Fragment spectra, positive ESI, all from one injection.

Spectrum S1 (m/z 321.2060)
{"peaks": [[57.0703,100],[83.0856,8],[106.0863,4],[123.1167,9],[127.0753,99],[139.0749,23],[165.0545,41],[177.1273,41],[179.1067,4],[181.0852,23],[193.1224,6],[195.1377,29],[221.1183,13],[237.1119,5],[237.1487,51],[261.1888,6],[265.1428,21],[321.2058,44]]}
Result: Ion C19H29O4+, likely [M+H]+ of C19H28O4; structure open. Retention 473 s.
Annotated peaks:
  321.2058 = precursor
  265.1428 = C15H21O4+ (loss of C4H8)
  237.1487 = C14H21O3+ (loss of C5H8O)
  237.1119 = C13H17O4+ (loss of C6H12)
  195.1377 = C12H19O2+
  193.1224 = C12H17O2+
  181.0852 = C10H13O3+
  179.1067 = C11H15O2+
  177.1273 = C12H17O+
  165.0545 = C9H9O3+
  139.0749 = C8H11O2+
  127.0753 = C7H11O2+
  123.1167 = C9H15+
  83.0856 = C6H11+
  57.0703 = C4H9+

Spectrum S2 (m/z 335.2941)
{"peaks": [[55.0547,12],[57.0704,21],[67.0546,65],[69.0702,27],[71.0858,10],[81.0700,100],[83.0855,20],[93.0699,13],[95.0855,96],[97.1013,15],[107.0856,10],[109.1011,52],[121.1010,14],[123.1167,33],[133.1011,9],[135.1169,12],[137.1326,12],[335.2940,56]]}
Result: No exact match. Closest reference: FA 18:2;O ([M+H-H2O]+ 279.2319), shifted by +56.0626 (+C4H8). Ion formula C22H39O2+. Likely change: C4H8 more (longer chain). The formula is firmer than the structure. Retention 456 s.
Annotated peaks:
  335.2940 = precursor
  137.1326 = C10H17+
  135.1169 = C10H15+
  133.1011 = C10H13+
  123.1167 = C9H15+
  121.1010 = C9H13+
  109.1011 = C8H13+
  107.0856 = C8H11+
  97.1013 = C7H13+
  95.0855 = C7H11+
  93.0699 = C7H9+
  83.0855 = C6H11+
  81.0700 = C6H9+
  71.0858 = C5H11+
  69.0702 = C5H9+
  67.0546 = C5H7+
  57.0704 = C4H9+
  55.0547 = C4H7+

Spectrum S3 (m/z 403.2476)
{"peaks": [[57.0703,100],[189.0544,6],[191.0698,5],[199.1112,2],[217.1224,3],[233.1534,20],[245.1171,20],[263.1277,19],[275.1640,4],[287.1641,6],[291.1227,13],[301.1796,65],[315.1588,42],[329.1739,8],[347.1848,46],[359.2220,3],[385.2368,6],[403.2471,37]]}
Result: Ion C24H35O5+, likely [M+H]+ of C24H34O5; structure open. Retention 450 s.
Annotated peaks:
  403.2471 = precursor
  385.2368 = C24H33O4+ (loss of H2O)
  347.1848 = C20H27O5+ (loss of C4H8)
  329.1739 = C20H25O4+ (loss of C4H10O)
  315.1588 = C19H23O4+ (loss of C5H12O)
  301.1796 = C19H25O3+
  291.1227 = C16H19O5+
  287.1641 = C18H23O3+
  275.1640 = C17H23O3+
  263.1277 = C15H19O4+
  245.1171 = C15H17O3+
  233.1534 = C15H21O2+
  191.0698 = C11H11O3+
  189.0544 = C11H9O3+
  57.0703 = C4H9+

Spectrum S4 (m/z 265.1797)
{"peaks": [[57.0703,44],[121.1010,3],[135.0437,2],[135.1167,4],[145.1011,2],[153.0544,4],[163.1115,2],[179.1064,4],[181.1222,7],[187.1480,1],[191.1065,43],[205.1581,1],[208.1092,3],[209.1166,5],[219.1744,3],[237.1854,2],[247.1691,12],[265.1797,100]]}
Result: Composition C16H25O3+; not identified further. Retention 454 s.
Annotated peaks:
  265.1797 = precursor
  247.1691 = C16H23O2+ (loss of H2O)
  219.1744 = C15H23O+ (loss of CH2O2)
  209.1166 = C12H17O3+ (loss of C4H8)
  191.1065 = C12H15O2+ (loss of C4H10O)
  181.1222 = C11H17O2+ (loss of C5H8O)
  179.1064 = C11H15O2+ (loss of C5H10O)
  163.1115 = C11H15O+
  153.0544 = C8H9O3+
  135.1167 = C10H15+
  135.0437 = C8H7O2+
  121.1010 = C9H13+
  57.0703 = C4H9+

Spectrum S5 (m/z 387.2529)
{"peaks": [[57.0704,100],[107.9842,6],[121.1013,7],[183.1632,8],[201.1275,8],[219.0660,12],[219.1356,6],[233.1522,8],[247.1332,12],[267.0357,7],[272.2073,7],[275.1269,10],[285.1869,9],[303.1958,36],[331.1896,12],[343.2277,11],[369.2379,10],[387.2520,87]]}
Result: Composition C24H35O4+; not identified further. Retention 459 s.
Annotated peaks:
  387.2520 = precursor
  343.2277 = C22H31O3+ (loss of C2H4O)
  331.1896 = C20H27O4+ (loss of C4H8)
  303.1958 = C19H27O3+ (loss of C5H8O)
  275.1269 = C16H19O4+
  247.1332 = C15H19O3+
  219.0660 = C12H11O4+
  201.1275 = C14H17O+
  121.1013 = C9H13+
  57.0704 = C4H9+

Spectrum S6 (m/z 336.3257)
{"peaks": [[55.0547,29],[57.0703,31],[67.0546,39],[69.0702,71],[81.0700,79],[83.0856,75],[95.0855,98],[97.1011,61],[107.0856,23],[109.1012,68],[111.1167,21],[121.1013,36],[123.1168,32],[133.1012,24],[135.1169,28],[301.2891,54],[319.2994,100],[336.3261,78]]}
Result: Ion C22H42NO+, likely [M+H]+ of C22H41NO; structure open. Retention 480 s.
Annotated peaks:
  336.3261 = precursor
  319.2994 = C22H39O+ (loss of NH3)
  301.2891 = C22H37+ (loss of H2O + NH3)
  135.1169 = C10H15+
  133.1012 = C10H13+
  123.1168 = C9H15+
  121.1013 = C9H13+
  111.1167 = C8H15+
  109.1012 = C8H13+
  107.0856 = C8H11+
  97.1011 = C7H13+
  95.0855 = C7H11+
  83.0856 = C6H11+
  81.0700 = C6H9+
  69.0702 = C5H9+
  67.0546 = C5H7+
  57.0703 = C4H9+
  55.0547 = C4H7+

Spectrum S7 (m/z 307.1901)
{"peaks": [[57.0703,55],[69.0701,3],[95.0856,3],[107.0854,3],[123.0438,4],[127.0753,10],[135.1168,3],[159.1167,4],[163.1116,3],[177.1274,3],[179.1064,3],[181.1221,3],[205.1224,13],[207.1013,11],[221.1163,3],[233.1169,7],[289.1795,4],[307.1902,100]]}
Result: Composition C18H27O4+; not identified further. Retention 455 s.
Annotated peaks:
  307.1902 = precursor
  289.1795 = C18H25O3+ (loss of H2O)
  233.1169 = C14H17O3+ (loss of C4H10O)
  221.1163 = C13H17O3+ (loss of C5H10O)
  207.1013 = C12H15O3+
  205.1224 = C13H17O2+
  181.1221 = C11H17O2+
  179.1064 = C11H15O2+
  177.1274 = C12H17O+
  163.1116 = C11H15O+
  159.1167 = C12H15+
  135.1168 = C10H15+
  127.0753 = C7H11O2+
  123.0438 = C7H7O2+
  107.0854 = C8H11+
  95.0856 = C7H11+
  69.0701 = C5H9+
  57.0703 = C4H9+

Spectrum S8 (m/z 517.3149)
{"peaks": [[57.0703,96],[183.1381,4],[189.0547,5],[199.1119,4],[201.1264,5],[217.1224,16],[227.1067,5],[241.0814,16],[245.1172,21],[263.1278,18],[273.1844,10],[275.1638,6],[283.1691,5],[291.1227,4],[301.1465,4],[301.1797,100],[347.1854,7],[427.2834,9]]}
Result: No annotation. Retention 450 s.

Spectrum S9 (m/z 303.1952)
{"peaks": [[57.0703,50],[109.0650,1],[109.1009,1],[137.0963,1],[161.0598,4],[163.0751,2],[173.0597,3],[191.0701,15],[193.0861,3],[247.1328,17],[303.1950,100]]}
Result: Ion C19H27O3+, likely [M+H]+ of C19H26O3; structure open. Retention 477 s.
Annotated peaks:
  303.1950 = precursor
  247.1328 = C15H19O3+ (loss of C4H8)
  193.0861 = C11H13O3+
  191.0701 = C11H11O3+
  173.0597 = C11H9O2+
  163.0751 = C10H11O2+
  161.0598 = C10H9O2+
  57.0703 = C4H9+

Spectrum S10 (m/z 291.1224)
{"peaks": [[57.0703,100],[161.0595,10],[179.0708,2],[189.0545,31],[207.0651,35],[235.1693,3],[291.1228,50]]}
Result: Tentative composition C16H19O5+. Retention 451 s.
Annotated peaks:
  291.1228 = precursor
  207.0651 = C11H11O4+ (loss of C5H8O)
  189.0545 = C11H9O3+
  161.0595 = C10H9O2+
  57.0703 = C4H9+

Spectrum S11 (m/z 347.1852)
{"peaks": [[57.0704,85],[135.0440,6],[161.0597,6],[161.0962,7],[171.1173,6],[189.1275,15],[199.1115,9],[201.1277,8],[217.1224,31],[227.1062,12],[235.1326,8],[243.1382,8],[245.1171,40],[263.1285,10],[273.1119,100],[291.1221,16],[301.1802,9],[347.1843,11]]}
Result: Composition C20H27O5+; not identified further. Retention 475 s.
Annotated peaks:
  347.1843 = precursor
  301.1802 = C19H25O3+ (loss of CH2O2)
  291.1221 = C16H19O5+ (loss of C4H8)
  273.1119 = C16H17O4+ (loss of C4H10O)
  263.1285 = C15H19O4+ (loss of C5H8O)
  245.1171 = C15H17O3+
  243.1382 = C16H19O2+
  235.1326 = C14H19O3+
  227.1062 = C15H15O2+
  217.1224 = C14H17O2+
  201.1277 = C14H17O+
  199.1115 = C14H15O+
  189.1275 = C13H17O+
  171.1173 = C13H15+
  161.0962 = C11H13O+
  161.0597 = C10H9O2+
  135.0440 = C8H7O2+
  57.0704 = C4H9+

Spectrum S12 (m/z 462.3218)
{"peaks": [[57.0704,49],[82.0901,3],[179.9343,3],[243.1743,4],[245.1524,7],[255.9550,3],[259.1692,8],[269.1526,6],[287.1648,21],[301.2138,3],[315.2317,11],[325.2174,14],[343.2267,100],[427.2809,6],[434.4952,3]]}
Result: Ion C27H44NO5+, likely [M+NH4]+ of C27H40O5; structure open. Retention 467 s.
Annotated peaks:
  343.2267 = C22H31O3+
  315.2317 = C21H31O2+
  287.1648 = C18H23O3+
  259.1692 = C17H23O2+
  243.1743 = C17H23O+
  57.0704 = C4H9+

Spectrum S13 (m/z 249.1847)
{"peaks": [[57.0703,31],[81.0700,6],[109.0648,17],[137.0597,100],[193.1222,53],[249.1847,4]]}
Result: Composition C16H25O2+; not identified further. Retention 482 s.
Annotated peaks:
  249.1847 = precursor
  193.1222 = C12H17O2+ (loss of C4H8)
  137.0597 = C8H9O2+
  109.0648 = C7H9O+
  81.0700 = C6H9+
  57.0703 = C4H9+

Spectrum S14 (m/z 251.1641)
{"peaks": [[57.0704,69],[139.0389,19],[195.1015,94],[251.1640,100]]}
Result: Level 2: 3,5-Di-Tert-Butyl-4-Hydroxybenzoic Acid | C15H22O3 | [M+H]+ | CC(C)(C)c1cc(C(=O)O)cc(C(C)(C)C)c1O. Retention 464 s.
Annotated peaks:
  251.1640 = precursor
  195.1015 = C11H15O3+ from *c1cc(C(=O)O)cc(C(C)(C)C)c1O
  139.0389 = C7H7O3+
  57.0704 = C4H9+ from *C(C)(C)C

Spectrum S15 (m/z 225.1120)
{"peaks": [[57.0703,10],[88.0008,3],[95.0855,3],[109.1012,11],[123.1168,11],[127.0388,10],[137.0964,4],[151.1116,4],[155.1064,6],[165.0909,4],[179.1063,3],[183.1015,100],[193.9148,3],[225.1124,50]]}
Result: Ion C12H17O4+, likely [M+H]+ of C12H16O4; structure open. Retention 449 s.
Annotated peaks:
  225.1124 = precursor
  183.1015 = C10H15O3+ (loss of C2H2O)
  155.1064 = C9H15O2+ (loss of C3H2O2)
  127.0388 = C6H7O3+ (loss of C6H10O)
  123.1168 = C9H15+
  109.1012 = C8H13+
  57.0703 = C4H9+
Chance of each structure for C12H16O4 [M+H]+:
  CC(=O)C1=C(O)C(C)(C)C(=O)C(C)(C)C1=O 0.07
  (4,4,6,6-tetramethyl-3,5-dioxocyclohexen-1-yl) acetate, CC(=O)OC1=CC(=O)C(C)(C)C(=O)C1(C)C 0.03
  none of these 0.90

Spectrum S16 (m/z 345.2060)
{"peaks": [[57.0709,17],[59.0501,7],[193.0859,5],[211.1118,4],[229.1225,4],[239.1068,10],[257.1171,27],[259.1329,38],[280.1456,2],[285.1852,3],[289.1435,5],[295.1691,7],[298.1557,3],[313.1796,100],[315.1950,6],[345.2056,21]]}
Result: Composition C21H29O4+; not identified further. Retention 464 s.
Annotated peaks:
  345.2056 = precursor
  315.1950 = C20H27O3+ (loss of CH2O)
  313.1796 = C20H25O3+ (loss of CH4O)
  295.1691 = C20H23O2+ (loss of CH6O2)
  289.1435 = C17H21O4+ (loss of C4H8)
  259.1329 = C16H19O3+ (loss of C5H10O)
  257.1171 = C16H17O3+ (loss of C5H12O)
  229.1225 = C15H17O2+
  211.1118 = C15H15O+
  193.0859 = C11H13O3+
  59.0501 = C3H7O+

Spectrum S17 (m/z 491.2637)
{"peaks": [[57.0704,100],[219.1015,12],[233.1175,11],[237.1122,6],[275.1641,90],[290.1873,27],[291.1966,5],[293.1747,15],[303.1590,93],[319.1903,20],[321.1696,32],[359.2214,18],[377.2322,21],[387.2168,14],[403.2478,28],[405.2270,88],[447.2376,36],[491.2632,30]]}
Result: Unassigned. Retention 443 s.

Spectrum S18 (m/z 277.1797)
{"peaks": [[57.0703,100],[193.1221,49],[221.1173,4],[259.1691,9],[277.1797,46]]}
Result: Composition C17H25O3+; not identified further. Retention 454 s.
Annotated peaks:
  277.1797 = precursor
  259.1691 = C17H23O2+ (loss of H2O)
  193.1221 = C12H17O2+ (loss of C5H8O)
  57.0703 = C4H9+

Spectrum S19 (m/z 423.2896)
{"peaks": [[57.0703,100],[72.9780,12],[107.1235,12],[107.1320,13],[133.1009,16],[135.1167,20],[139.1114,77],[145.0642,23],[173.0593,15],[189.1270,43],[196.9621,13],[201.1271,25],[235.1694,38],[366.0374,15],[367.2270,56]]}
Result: Tentative composition C28H39O3+. Retention 458 s.
Annotated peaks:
  367.2270 = C24H31O3+ (loss of C4H8)
  235.1694 = C15H23O2+
  201.1271 = C14H17O+
  189.1270 = C13H17O+
  173.0593 = C11H9O2+
  145.0642 = C10H9O+
  139.1114 = C9H15O+
  135.1167 = C10H15+
  133.1009 = C10H13+
  57.0703 = C4H9+

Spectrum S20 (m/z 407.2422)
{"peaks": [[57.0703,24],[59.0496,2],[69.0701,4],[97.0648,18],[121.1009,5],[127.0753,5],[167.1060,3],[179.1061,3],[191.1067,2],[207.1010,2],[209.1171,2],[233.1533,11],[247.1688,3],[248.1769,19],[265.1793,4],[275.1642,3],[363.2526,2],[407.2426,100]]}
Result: Composition C23H35O6+; not identified further. Retention 455 s.
Annotated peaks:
  407.2426 = precursor
  363.2526 = C22H35O4+ (loss of CO2)
  275.1642 = C17H23O3+
  265.1793 = C16H25O3+
  248.1769 = C16H24O2+•
  247.1688 = C16H23O2+
  233.1533 = C15H21O2+
  209.1171 = C12H17O3+
  207.1010 = C12H15O3+
  191.1067 = C12H15O2+
  179.1061 = C11H15O2+
  167.1060 = C10H15O2+
  127.0753 = C7H11O2+
  121.1009 = C9H13+
  97.0648 = C6H9O+
  69.0701 = C5H9+
  59.0496 = C3H7O+
  57.0703 = C4H9+

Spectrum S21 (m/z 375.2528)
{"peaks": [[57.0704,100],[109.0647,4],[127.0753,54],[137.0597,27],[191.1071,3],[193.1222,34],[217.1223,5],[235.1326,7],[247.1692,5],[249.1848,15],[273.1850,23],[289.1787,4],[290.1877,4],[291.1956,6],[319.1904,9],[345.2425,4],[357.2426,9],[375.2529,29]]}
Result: Composition C23H35O4+; not identified further. Retention 481 s.
Annotated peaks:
  375.2529 = precursor
  357.2426 = C23H33O3+ (loss of H2O)
  345.2425 = C22H33O3+ (loss of CH2O)
  319.1904 = C19H27O4+ (loss of C4H8)
  291.1956 = C18H27O3+ (loss of C5H8O)
  273.1850 = C18H25O2+
  249.1848 = C16H25O2+
  247.1692 = C16H23O2+
  235.1326 = C14H19O3+
  217.1223 = C14H17O2+
  193.1222 = C12H17O2+
  137.0597 = C8H9O2+
  127.0753 = C7H11O2+
  109.0647 = C7H9O+
  57.0704 = C4H9+

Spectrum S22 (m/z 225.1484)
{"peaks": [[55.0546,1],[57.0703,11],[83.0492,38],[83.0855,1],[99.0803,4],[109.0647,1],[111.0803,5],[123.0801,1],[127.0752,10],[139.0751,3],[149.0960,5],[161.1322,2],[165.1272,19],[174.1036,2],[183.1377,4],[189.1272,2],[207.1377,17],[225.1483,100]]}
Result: Composition C13H21O3+; not identified further. Retention 479 s.
Annotated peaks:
  225.1483 = precursor
  207.1377 = C13H19O2+ (loss of H2O)
  189.1272 = C13H17O+ (loss of 2 H2O)
  183.1377 = C11H19O2+ (loss of C2H2O)
  165.1272 = C11H17O+ (loss of C2H4O2)
  161.1322 = C12H17+ (loss of CH2O2 + H2O)
  149.0960 = C10H13O+ (loss of C3H8O2)
  139.0751 = C8H11O2+ (loss of C5H10O)
  127.0752 = C7H11O2+ (loss of C6H10O)
  111.0803 = C7H11O+
  99.0803 = C6H11O+
  83.0492 = C5H7O+
  57.0703 = C4H9+

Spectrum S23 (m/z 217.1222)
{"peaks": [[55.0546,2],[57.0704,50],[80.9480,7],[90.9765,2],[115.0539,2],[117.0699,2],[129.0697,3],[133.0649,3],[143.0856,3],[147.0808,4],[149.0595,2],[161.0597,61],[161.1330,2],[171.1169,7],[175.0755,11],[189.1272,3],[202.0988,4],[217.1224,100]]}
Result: Composition C14H17O2+; not identified further. Retention 450 s.
Annotated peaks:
  217.1224 = precursor
  189.1272 = C13H17O+ (loss of CO)
  175.0755 = C11H11O2+ (loss of C3H6)
  171.1169 = C13H15+ (loss of CH2O2)
  161.0597 = C10H9O2+ (loss of C4H8)
  147.0808 = C10H11O+ (loss of C4H6O)
  143.0856 = C11H11+ (loss of C3H6O2)
  133.0649 = C9H9O+ (loss of C5H8O)
  129.0697 = C10H9+ (loss of C4H8O2)
  117.0699 = C9H9+
  57.0704 = C4H9+

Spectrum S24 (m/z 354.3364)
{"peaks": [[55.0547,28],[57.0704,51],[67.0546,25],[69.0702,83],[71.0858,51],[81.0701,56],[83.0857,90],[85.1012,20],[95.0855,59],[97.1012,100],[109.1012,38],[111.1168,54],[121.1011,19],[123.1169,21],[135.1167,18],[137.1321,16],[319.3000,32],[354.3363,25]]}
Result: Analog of FA 22:1 amide; mass difference +15.9949, +O. Likely C22H43NO2, observed as [M+H]+. Most simply an extra oxygen (hydroxylated or oxidized form), position undetermined. The scaffold is a hypothesis. Retention 480 s.
Annotated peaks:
  354.3363 = precursor
  319.3000 = C22H39O+ (loss of H2O + NH3)
  137.1321 = C10H17+
  135.1167 = C10H15+
  123.1169 = C9H15+
  121.1011 = C9H13+
  111.1168 = C8H15+
  109.1012 = C8H13+
  97.1012 = C7H13+
  95.0855 = C7H11+
  85.1012 = C6H13+
  83.0857 = C6H11+
  81.0701 = C6H9+
  71.0858 = C5H11+
  69.0702 = C5H9+
  67.0546 = C5H7+
  57.0704 = C4H9+
  55.0547 = C4H7+

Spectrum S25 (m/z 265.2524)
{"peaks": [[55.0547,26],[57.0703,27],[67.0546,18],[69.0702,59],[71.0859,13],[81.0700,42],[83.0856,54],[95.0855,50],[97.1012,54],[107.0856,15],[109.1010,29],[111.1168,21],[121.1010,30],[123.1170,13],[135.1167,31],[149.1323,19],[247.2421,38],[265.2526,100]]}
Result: Composition C18H33O+; not identified further. Retention 472 s.
Annotated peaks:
  265.2526 = precursor
  247.2421 = C18H31+ (loss of H2O)
  149.1323 = C11H17+
  135.1167 = C10H15+
  123.1170 = C9H15+
  121.1010 = C9H13+
  111.1168 = C8H15+
  109.1010 = C8H13+
  107.0856 = C8H11+
  97.1012 = C7H13+
  95.0855 = C7H11+
  83.0856 = C6H11+
  81.0700 = C6H9+
  71.0859 = C5H11+
  69.0702 = C5H9+
  67.0546 = C5H7+
  57.0703 = C4H9+
  55.0547 = C4H7+

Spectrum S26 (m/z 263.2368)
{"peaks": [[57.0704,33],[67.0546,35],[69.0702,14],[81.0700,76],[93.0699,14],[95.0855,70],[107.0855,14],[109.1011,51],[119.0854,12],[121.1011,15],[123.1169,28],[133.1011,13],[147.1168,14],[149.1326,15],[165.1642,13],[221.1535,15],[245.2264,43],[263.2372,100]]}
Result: Composition C18H31O+; not identified further. Retention 442 s.
Annotated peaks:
  263.2372 = precursor
  245.2264 = C18H29+ (loss of H2O)
  165.1642 = C12H21+ (loss of C6H10O)
  149.1326 = C11H17+
  147.1168 = C11H15+
  133.1011 = C10H13+
  123.1169 = C9H15+
  121.1011 = C9H13+
  119.0854 = C9H11+
  109.1011 = C8H13+
  107.0855 = C8H11+
  95.0855 = C7H11+
  93.0699 = C7H9+
  81.0700 = C6H9+
  69.0702 = C5H9+
  67.0546 = C5H7+
  57.0704 = C4H9+

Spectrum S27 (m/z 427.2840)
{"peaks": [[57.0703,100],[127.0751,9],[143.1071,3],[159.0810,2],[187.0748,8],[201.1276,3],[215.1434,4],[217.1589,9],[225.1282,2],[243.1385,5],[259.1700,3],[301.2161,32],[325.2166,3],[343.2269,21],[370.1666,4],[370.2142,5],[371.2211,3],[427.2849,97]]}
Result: Composition C27H39O4+; not identified further. Retention 450 s.
Annotated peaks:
  427.2849 = precursor
  343.2269 = C22H31O3+ (loss of C5H8O)
  301.2161 = C20H29O2+
  243.1385 = C16H19O2+
  217.1589 = C15H21O+
  215.1434 = C15H19O+
  187.0748 = C12H11O2+
  127.0751 = C7H11O2+
  57.0703 = C4H9+

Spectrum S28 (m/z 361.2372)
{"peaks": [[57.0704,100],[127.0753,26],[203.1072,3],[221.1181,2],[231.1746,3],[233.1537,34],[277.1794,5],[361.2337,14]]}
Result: Ion C22H33O4+, likely [M+H]+ of C22H32O4; structure open. Retention 445 s.
Annotated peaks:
  361.2337 = precursor
  277.1794 = C17H25O3+ (loss of C5H8O)
  233.1537 = C15H21O2+
  127.0753 = C7H11O2+
  57.0704 = C4H9+

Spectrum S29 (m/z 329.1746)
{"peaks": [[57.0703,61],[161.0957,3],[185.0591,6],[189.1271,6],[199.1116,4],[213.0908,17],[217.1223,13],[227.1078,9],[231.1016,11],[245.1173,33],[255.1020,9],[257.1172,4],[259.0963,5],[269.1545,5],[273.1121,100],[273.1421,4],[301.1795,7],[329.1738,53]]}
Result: Composition C20H25O4+; not identified further. Retention 452 s.
Annotated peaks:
  329.1738 = precursor
  301.1795 = C19H25O3+ (loss of CO)
  273.1121 = C16H17O4+ (loss of C4H8)
  269.1545 = C18H21O2+ (loss of C2H4O2)
  259.0963 = C15H15O4+ (loss of C5H10)
  257.1172 = C16H17O3+ (loss of C4H8O)
  255.1020 = C16H15O3+ (loss of C4H10O)
  245.1173 = C15H17O3+ (loss of C5H8O)
  231.1016 = C14H15O3+ (loss of C6H10O)
  217.1223 = C14H17O2+
  213.0908 = C14H13O2+
  199.1116 = C14H15O+
  189.1271 = C13H17O+
  185.0591 = C12H9O2+
  57.0703 = C4H9+

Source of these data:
Source given for the study: environmental samples
Instrument: Q Exactive
Run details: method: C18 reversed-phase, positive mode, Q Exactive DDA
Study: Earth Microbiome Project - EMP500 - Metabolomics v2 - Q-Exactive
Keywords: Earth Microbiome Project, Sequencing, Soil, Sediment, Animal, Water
